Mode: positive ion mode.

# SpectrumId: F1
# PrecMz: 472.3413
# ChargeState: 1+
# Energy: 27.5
m/z: 55.0547 Int.: 4 "C4H7+";
m/z: 60.0810 Int.: 40 "C3H10N+";
m/z: 67.0544 Int.: 20 "C5H7+";
m/z: 79.0543 Int.: 7 "C6H7+";
m/z: 81.0698 Int.: 13 "C6H9+";
m/z: 85.0283 Int.: 74 "C4H5O2+";
m/z: 91.0543 Int.: 7 "C7H7+";
m/z: 93.0699 Int.: 19 "C7H9+";
m/z: 95.0856 Int.: 16 "C7H11+";
m/z: 102.1274 Int.: 14 "C6H16N+";
m/z: 105.0700 Int.: 5 "C8H9+";
m/z: 107.0854 Int.: 7 "C8H11+";
m/z: 109.1008 Int.: 6 "C8H13+";
m/z: 117.0694 Int.: 3 "C9H9+";
m/z: 119.0855 Int.: 15 "C9H11+";
m/z: 121.1010 Int.: 14 "C9H13+";
m/z: 131.0854 Int.: 5 "C10H11+";
m/z: 133.1006 Int.: 4 "C10H13+";
m/z: 135.1170 Int.: 5 "C10H15+";
m/z: 144.1023 Int.: 5 "C7H14NO2+";
m/z: 145.1013 Int.: 4 "C11H13+";
m/z: 185.0691 Int.: 3;
m/z: 267.2398 Int.: 3;
m/z: 472.3414 Int.: 100 "C29H46NO4+ precursor"
Call: Ion formula C29H46NO4+; adduct and structure open. Likely class: Fatty Acyls. (p = 1.00). RT 4.9 min.

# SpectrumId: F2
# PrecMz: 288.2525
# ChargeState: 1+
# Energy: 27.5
m/z: 70.0651 Int.: 3 "C4H8N+";
m/z: 88.0755 Int.: 51 "C4H10NO+";
m/z: 106.0861 Int.: 100 "C4H12NO2+";
m/z: 227.2000 Int.: 20 "C14H27O2+ (C2H7NO lost)";
m/z: 270.2417 Int.: 3 "C16H32NO2+ (H2O lost)";
m/z: 288.2526 Int.: 12 "C16H34NO3+ precursor"
Call: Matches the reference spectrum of Lauryl diethanolamide. Formula C16H33NO3, ion [M+H]+, structure CCCCCCCCCCCC(=O)N(CCO)CCO. The spectrum does not place double bonds or branches. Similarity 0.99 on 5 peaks. RT 4.9 min.

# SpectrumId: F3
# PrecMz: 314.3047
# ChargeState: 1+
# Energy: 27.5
m/z: 149.0594 Int.: 3;
m/z: 230.0651 Int.: 3;
m/z: 255.2312 Int.: 100 "C16H31O2+ (C3H9N lost)";
m/z: 314.3048 Int.: 32 "C19H40NO2+ precursor"
Call: Likely formula C19H40NO2 ([M]+, ion C19H40NO2+). (p = 0.98). RT 4.9 min.
Ranked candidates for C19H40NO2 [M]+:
trimethyl(2-tetradecanoyloxyethyl)azanium, CCCCCCCCCCCCCC(=O)OCC[N+](C)(C)C (49%)
other (51%)

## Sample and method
Instrument: Thermo Q Exactive Orbitrap
Study design: Heart lipidomics of wild type and CHCHD10 S55L heterozygous knock-in mice fed a control or high fat diet from in utero until 75 days. The study tests how high fat diet alters the heart lipid profile in mutant versus wild type mice.
Method: positive mode
Run type: pooled QC
Sample: treatment: Control Diet; sample source: Heart; genotype: WT
Dataset: Effect of high fat diet on heart lipidome in CHCHD10 mutant mice
